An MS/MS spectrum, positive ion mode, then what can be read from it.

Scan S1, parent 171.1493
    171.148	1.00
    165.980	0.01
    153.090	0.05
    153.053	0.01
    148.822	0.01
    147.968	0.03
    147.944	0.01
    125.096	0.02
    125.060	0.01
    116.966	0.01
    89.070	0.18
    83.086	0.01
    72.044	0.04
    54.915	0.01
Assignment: Ion C9H19N2O+, likely [M+H]+ of C9H18N2O; structure open. Estimated probability 0.97. Elutes at 2.5 min.
Peak assignments: 72.044 = C3H6NO+ loss of C6H13N; 83.086 = C6H11+ loss of C3H8N2O; 89.070 = C3H9N2O+ loss of C6H10; 125.096 = C8H13O+ loss of CH6N2; 171.148 = C9H19N2O+ (precursor)

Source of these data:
Instrument: LTQ Orbitrap Elite
This injection: run type: pooled QC
Data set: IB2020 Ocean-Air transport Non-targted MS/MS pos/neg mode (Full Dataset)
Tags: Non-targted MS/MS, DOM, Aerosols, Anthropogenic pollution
